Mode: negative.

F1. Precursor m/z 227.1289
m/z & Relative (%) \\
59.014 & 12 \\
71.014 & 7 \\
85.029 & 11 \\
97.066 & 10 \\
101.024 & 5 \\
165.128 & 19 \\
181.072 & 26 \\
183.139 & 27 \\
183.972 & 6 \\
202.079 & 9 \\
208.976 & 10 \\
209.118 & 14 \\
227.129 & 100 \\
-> C12H19O4-; most likely C12H20O4 as [M-H]-. No structure assigned. Class: Fatty Acyls. (p = 0.97).
Peaks:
- 227.129: C12H19O4- (precursor)
- 209.118: C12H17O3- (H2O lost)
- 183.139: C11H19O2- (CO2 lost)
- 165.128: C11H17O- (CH2O3 lost)
- 101.024: C4H5O3-
- 97.066: C6H9O-
- 85.029: C4H5O2-
- 71.014: C3H3O2-
- 59.014: C2H3O2-

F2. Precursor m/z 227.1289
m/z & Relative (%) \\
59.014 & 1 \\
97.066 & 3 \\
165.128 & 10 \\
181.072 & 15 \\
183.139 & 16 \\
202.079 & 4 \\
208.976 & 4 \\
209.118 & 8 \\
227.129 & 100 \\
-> C12H19O4-; most likely C12H20O4 as [M-H]-. No structure assigned. Class: Fatty Acyls. (p = 0.97).
Peaks:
- 227.129: C12H19O4- (precursor)
- 209.118: C12H17O3- (H2O lost)
- 183.139: C11H19O2- (CO2 lost)
- 165.128: C11H17O- (CH2O3 lost)
- 97.066: C6H9O-
- 59.014: C2H3O2-

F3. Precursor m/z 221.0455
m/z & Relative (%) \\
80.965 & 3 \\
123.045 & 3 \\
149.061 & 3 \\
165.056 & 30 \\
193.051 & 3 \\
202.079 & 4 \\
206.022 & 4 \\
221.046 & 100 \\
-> C11H9O5-; most likely C11H10O5 as [M-H]-. No structure assigned. (p = 0.99).
Peaks:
- 221.046: C11H9O5- (precursor)
- 206.022: C10H6O5-•
- 193.051: C10H9O4- (CO lost)
- 165.056: C9H9O3- (C2O2 lost)
- 149.061: C9H9O2- (C2O3 lost)
- 123.045: C7H7O2- (C4H2O3 lost)

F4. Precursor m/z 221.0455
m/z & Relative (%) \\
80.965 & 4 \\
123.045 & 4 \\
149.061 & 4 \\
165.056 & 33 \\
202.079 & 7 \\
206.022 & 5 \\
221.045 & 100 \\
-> C11H9O5-; most likely C11H10O5 as [M-H]-. No structure assigned. (p = 0.99).
Peaks:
- 221.045: C11H9O5- (precursor)
- 206.022: C10H6O5-•
- 165.056: C9H9O3- (C2O2 lost)
- 149.061: C9H9O2- (C2O3 lost)
- 123.045: C7H7O2- (C4H2O3 lost)

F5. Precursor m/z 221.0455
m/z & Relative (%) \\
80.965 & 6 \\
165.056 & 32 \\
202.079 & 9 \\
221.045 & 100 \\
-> Ion formula C11H9O5-; adduct and structure open. (p = 0.99).
Peaks:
- 221.045: C11H9O5- (precursor)
- 165.056: C9H9O3- (C2O2 lost)

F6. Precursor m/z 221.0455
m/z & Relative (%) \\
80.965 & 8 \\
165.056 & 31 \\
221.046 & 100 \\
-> Ion formula C11H9O5-; adduct and structure open. (p = 0.99).
Peaks:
- 221.046: C11H9O5- (precursor)
- 165.056: C9H9O3- (C2O2 lost)

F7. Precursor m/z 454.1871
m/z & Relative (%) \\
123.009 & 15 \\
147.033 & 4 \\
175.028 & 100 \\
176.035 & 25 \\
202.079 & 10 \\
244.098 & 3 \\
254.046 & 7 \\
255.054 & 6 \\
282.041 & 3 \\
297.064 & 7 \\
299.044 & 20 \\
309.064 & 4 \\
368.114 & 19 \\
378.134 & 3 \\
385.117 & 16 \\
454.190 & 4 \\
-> C25H28NO7-; most likely C25H29NO7 as [M-H]-. No structure assigned. (p = 0.74).
Peaks:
- 454.190: C25H28NO7- (precursor)
- 385.117: C20H19NO7-•
- 368.114: C20H18NO6- (C5H10O lost)
- 299.044: C15H9NO6-•
- 254.046: C14H8NO4-
- 176.035: C9H6NO3-
- 175.028: C9H5NO3-•

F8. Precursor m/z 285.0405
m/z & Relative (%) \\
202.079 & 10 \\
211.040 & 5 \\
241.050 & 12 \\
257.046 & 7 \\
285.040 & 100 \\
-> Ion formula C15H9O6-; adduct and structure open. Class: Anthracenes. (p = 1.00).
Peaks:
- 285.040: C15H9O6- (precursor)
- 257.046: C14H9O5- (CO lost)
- 241.050: C14H9O4- (CO2 lost)
- 211.040: C13H7O3- (C2H2O3 lost)

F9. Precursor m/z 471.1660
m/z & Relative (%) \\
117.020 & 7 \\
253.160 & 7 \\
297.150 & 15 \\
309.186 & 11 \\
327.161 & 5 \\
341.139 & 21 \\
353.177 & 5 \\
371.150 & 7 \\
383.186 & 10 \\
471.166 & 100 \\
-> C25H27O9-; most likely C25H28O9 as [M-H]-. No structure assigned. (p = 0.94).
Peaks:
- 471.166: C25H27O9- (precursor)
- 383.186: C23H27O5- (C2O4 lost)
- 371.150: C21H23O6-
- 341.139: C20H21O5-
- 327.161: C20H23O4-
- 309.186: C21H25O2-
- 297.150: C19H21O3-
- 253.160: C18H21O-
- 117.020: C4H5O4-

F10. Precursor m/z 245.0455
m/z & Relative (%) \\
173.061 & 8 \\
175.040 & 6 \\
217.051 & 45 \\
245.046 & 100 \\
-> C13H9O5-; most likely C13H10O5 as [M-H]-. No structure assigned. (p = 0.96).
Ranked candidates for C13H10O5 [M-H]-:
- 7-acetyl-4,8-dihydroxy-6-methylnaphthalene-1,2-dione, CC(=O)c1c(C)cc2c(c1O)C(=O)C(=O)C=C2O 44%
- 7,8-dihydroxy-3,9-dimethylpyrano[4,3-b][1]benzofuran-1-one, Cc1cc2oc3cc(O)c(O)c(C)c3c2c(=O)o1 7%
- 6,7-dihydroxy-3,8-dimethylpyrano[4,3-b][1]benzofuran-1-one, Cc1cc2oc3c(O)c(O)c(C)cc3c2c(=O)o1 6%
- something else 43%
Peaks:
- 245.046: C13H9O5- (precursor)
- 217.051: C12H9O4- (CO lost)
- 175.040: C10H7O3- (C3H2O2 lost)
- 173.061: C11H9O2- (C2O3 lost)

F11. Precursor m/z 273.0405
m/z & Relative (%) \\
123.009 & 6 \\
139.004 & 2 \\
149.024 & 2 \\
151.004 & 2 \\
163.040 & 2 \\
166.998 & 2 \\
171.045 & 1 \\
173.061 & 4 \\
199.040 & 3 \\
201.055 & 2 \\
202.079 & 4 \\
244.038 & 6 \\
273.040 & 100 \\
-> C14H9O6-; most likely C14H10O6 as [M-H]-. No structure assigned. (p = 0.99).
Ranked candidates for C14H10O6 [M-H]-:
- 1,2,4,8-tetrahydroxy-6-methylxanthen-9-one, Cc1cc(O)c2c(=O)c3c(O)c(O)cc(O)c3oc2c1 13%
- something else 87%
Peaks:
- 273.040: C14H9O6- (precursor)
- 244.038: C13H8O5-•
- 201.055: C12H9O3- (C2O3 lost)
- 199.040: C12H7O3- (C2H2O3 lost)
- 173.061: C11H9O2- (C3O4 lost)
- 171.045: C11H7O2-
- 149.024: C8H5O3-

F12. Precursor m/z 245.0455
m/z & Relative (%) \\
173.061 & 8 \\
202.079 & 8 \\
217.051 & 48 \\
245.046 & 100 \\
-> C13H9O5-; most likely C13H10O5 as [M-H]-. No structure assigned. (p = 0.99).
Ranked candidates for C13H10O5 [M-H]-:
- 7-acetyl-4,8-dihydroxy-6-methylnaphthalene-1,2-dione, CC(=O)c1c(C)cc2c(c1O)C(=O)C(=O)C=C2O 13%
- something else 87%
Peaks:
- 245.046: C13H9O5- (precursor)
- 217.051: C12H9O4- (CO lost)
- 173.061: C11H9O2- (C2O3 lost)

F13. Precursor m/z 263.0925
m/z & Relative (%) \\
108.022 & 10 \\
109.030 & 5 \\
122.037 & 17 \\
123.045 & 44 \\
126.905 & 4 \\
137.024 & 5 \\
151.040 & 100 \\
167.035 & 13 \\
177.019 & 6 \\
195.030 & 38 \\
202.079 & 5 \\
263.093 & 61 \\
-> C14H15O5-; most likely C14H16O5 as [M-H]-. No structure assigned. (p = 0.97).
Peaks:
- 263.093: C14H15O5- (precursor)
- 195.030: C9H7O5- (C5H8 lost)
- 177.019: C9H5O4- (C5H10O lost)
- 167.035: C8H7O4- (C6H8O lost)
- 151.040: C8H7O3-
- 137.024: C7H5O3-
- 123.045: C7H7O2-
- 122.037: C7H6O2-•
- 109.030: C6H5O2-

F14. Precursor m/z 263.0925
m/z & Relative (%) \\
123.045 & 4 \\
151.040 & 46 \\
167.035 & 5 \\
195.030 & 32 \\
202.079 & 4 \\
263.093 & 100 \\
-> C14H15O5-; most likely C14H16O5 as [M-H]-. No structure assigned. (p = 0.98).
Peaks:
- 263.093: C14H15O5- (precursor)
- 195.030: C9H7O5- (C5H8 lost)
- 167.035: C8H7O4- (C6H8O lost)
- 151.040: C8H7O3-
- 123.045: C7H7O2-

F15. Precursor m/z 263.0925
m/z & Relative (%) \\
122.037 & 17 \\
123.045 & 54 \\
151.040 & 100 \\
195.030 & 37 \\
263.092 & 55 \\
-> C14H15O5-; most likely C14H16O5 as [M-H]-. No structure assigned. (p = 0.97).
Peaks:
- 263.092: C14H15O5- (precursor)
- 195.030: C9H7O5- (C5H8 lost)
- 151.040: C8H7O3-
- 123.045: C7H7O2-
- 122.037: C7H6O2-•

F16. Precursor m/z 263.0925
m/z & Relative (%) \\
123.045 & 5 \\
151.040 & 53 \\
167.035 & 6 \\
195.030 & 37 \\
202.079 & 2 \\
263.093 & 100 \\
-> C14H15O5-; most likely C14H16O5 as [M-H]-. No structure assigned. (p = 0.98).
Peaks:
- 263.093: C14H15O5- (precursor)
- 195.030: C9H7O5- (C5H8 lost)
- 167.035: C8H7O4- (C6H8O lost)
- 151.040: C8H7O3-
- 123.045: C7H7O2-

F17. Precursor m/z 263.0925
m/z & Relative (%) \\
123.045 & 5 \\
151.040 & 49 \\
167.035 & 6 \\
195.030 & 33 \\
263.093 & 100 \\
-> C14H15O5-; most likely C14H16O5 as [M-H]-. No structure assigned. (p = 0.98).
Peaks:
- 263.093: C14H15O5- (precursor)
- 195.030: C9H7O5- (C5H8 lost)
- 167.035: C8H7O4- (C6H8O lost)
- 151.040: C8H7O3-
- 123.045: C7H7O2-

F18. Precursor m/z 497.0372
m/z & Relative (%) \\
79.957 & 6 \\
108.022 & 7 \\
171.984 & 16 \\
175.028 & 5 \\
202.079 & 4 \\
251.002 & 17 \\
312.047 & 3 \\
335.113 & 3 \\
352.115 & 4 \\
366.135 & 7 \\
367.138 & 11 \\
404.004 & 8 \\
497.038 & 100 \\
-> C24H17O8S2-; most likely C24H18O8S2 as [M-H]-. No structure assigned. Class: Benzene and substituted derivatives. (p = 0.93).
Ranked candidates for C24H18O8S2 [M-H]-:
- O=S(=O)(O)c1ccc(Oc2ccc(S(=O)(=O)c3ccc(Oc4ccc(O)cc4)cc3)cc2)cc1 (in silico) 17%
- O=S(=O)(c1ccc(O)cc1)c1ccc(OOc2ccc(S(=O)(=O)c3ccc(O)cc3)cc2)cc1 9%
- something else 74%
Peaks:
- 497.038: C24H17O8S2- (precursor)
- 404.004: C18H12O7S2-•
- 312.047: C17H12O4S-•
- 251.002: C11H7O5S-
- 171.984: C6H4O4S-•
- 108.022: C6H4O2-•

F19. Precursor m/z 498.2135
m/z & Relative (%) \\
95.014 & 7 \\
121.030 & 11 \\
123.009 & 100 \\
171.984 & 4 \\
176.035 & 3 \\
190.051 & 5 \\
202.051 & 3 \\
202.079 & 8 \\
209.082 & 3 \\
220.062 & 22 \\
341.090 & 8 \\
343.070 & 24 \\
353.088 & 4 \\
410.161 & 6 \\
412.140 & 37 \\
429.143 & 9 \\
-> Best ion formula, uncertain: C27H32NO8-. (p = 0.53).
Peaks:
- 412.140: C22H22NO7- (C5H10O lost)
- 410.161: C23H24NO6- (C4H8O2 lost)
- 343.070: C17H13NO7-•
- 220.062: C11H10NO4-
- 190.051: C10H8NO3-
- 121.030: C7H5O2-
- 95.014: C5H3O2-

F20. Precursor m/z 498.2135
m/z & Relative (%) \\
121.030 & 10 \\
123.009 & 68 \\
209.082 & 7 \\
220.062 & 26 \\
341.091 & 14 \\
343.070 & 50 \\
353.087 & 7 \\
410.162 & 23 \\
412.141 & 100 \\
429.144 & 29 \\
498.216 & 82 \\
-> Best ion formula, uncertain: C27H32NO8-. (p = 0.53).
Peaks:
- 498.216: C27H32NO8- (precursor)
- 429.144: C22H23NO8-•
- 412.141: C22H22NO7- (C5H10O lost)
- 410.162: C23H24NO6- (C4H8O2 lost)
- 343.070: C17H13NO7-•
- 341.091: C18H15NO6-•
- 220.062: C11H10NO4-
- 209.082: C11H13O4-
- 121.030: C7H5O2-

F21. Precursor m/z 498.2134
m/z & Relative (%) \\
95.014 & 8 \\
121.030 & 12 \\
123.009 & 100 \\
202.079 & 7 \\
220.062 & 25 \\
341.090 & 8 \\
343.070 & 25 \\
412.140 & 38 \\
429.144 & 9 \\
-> Best ion formula, uncertain: C27H32NO8-. (p = 0.53).
Peaks:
- 412.140: C22H22NO7- (C5H10O lost)
- 343.070: C17H13NO7-•
- 220.062: C11H10NO4-
- 121.030: C7H5O2-
- 95.014: C5H3O2-

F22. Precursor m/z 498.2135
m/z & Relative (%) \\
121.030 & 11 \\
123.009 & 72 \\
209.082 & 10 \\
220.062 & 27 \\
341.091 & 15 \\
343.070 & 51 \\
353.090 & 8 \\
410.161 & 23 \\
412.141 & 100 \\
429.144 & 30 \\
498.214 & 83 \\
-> Best ion formula, uncertain: C27H32NO8-. (p = 0.53).
Peaks:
- 498.214: C27H32NO8- (precursor)
- 429.144: C22H23NO8-•
- 412.141: C22H22NO7- (C5H10O lost)
- 410.161: C23H24NO6- (C4H8O2 lost)
- 343.070: C17H13NO7-•
- 341.091: C18H15NO6-•
- 220.062: C11H10NO4-
- 209.082: C11H13O4-
- 121.030: C7H5O2-

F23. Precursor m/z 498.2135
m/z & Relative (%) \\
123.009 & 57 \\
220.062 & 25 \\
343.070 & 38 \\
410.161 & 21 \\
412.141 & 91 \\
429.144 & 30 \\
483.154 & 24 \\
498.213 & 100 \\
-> Best ion formula, uncertain: C27H32NO8-. (p = 0.53).
Peaks:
- 498.213: C27H32NO8- (precursor)
- 429.144: C22H23NO8-•
- 412.141: C22H22NO7- (C5H10O lost)
- 410.161: C23H24NO6- (C4H8O2 lost)
- 343.070: C17H13NO7-•
- 220.062: C11H10NO4-

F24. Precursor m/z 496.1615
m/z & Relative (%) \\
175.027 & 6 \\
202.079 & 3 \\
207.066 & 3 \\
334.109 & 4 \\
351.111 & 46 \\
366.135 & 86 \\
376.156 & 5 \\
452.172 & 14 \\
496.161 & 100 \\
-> Ion formula C26H26NO9-; adduct and structure open. (p = 0.99).
Peaks:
- 496.161: C26H26NO9- (precursor)
- 452.172: C25H26NO7- (CO2 lost)
- 376.156: C23H22NO4-
- 366.135: C21H20NO5-
- 351.111: C20H17NO5-•
- 334.109: C20H16NO4-

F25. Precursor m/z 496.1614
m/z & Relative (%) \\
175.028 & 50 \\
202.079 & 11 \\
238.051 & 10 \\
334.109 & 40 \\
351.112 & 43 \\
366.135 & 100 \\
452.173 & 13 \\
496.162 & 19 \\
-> Ion formula C26H26NO9-; adduct and structure open. (p = 0.99).
Peaks:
- 496.162: C26H26NO9- (precursor)
- 452.173: C25H26NO7- (CO2 lost)
- 366.135: C21H20NO5-
- 351.112: C20H17NO5-•
- 334.109: C20H16NO4-
- 238.051: C14H8NO3-
- 175.028: C9H5NO3-•

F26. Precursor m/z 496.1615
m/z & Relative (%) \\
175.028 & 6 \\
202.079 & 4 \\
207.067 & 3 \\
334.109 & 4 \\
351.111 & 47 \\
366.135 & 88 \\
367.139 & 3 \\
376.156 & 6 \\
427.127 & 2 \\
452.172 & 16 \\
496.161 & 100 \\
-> Ion formula C26H26NO9-; adduct and structure open. (p = 0.99).
Peaks:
- 496.161: C26H26NO9- (precursor)
- 452.172: C25H26NO7- (CO2 lost)
- 376.156: C23H22NO4-
- 366.135: C21H20NO5-
- 351.111: C20H17NO5-•
- 334.109: C20H16NO4-

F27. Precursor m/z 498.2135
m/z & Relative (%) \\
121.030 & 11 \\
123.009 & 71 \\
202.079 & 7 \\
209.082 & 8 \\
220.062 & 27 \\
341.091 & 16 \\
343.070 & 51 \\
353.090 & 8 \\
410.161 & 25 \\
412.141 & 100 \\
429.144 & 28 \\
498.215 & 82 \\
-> Best ion formula, uncertain: C27H32NO8-. (p = 0.53).
Peaks:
- 498.215: C27H32NO8- (precursor)
- 429.144: C22H23NO8-•
- 412.141: C22H22NO7- (C5H10O lost)
- 410.161: C23H24NO6- (C4H8O2 lost)
- 343.070: C17H13NO7-•
- 341.091: C18H15NO6-•
- 220.062: C11H10NO4-
- 209.082: C11H13O4-
- 121.030: C7H5O2-

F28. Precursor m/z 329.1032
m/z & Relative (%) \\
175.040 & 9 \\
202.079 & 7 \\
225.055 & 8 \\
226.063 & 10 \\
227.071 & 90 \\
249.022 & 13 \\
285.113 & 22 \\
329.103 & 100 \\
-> C18H17O6-; most likely C18H18O6 as [M-H]-. No structure assigned. (p = 0.87).
Peaks:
- 329.103: C18H17O6- (precursor)
- 285.113: C17H17O4- (CO2 lost)
- 227.071: C14H11O3-
- 226.063: C14H10O3-•
- 225.055: C14H9O3-
- 175.040: C10H7O3-

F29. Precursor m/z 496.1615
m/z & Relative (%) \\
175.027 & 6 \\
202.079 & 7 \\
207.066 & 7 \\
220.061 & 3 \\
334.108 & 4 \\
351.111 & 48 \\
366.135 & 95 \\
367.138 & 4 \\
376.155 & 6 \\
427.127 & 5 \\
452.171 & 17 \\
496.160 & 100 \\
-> Ion formula C26H26NO9-; adduct and structure open. (p = 0.99).
Peaks:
- 496.160: C26H26NO9- (precursor)
- 452.171: C25H26NO7- (CO2 lost)
- 376.155: C23H22NO4-
- 366.135: C21H20NO5-
- 351.111: C20H17NO5-•
- 207.066: C11H11O4-
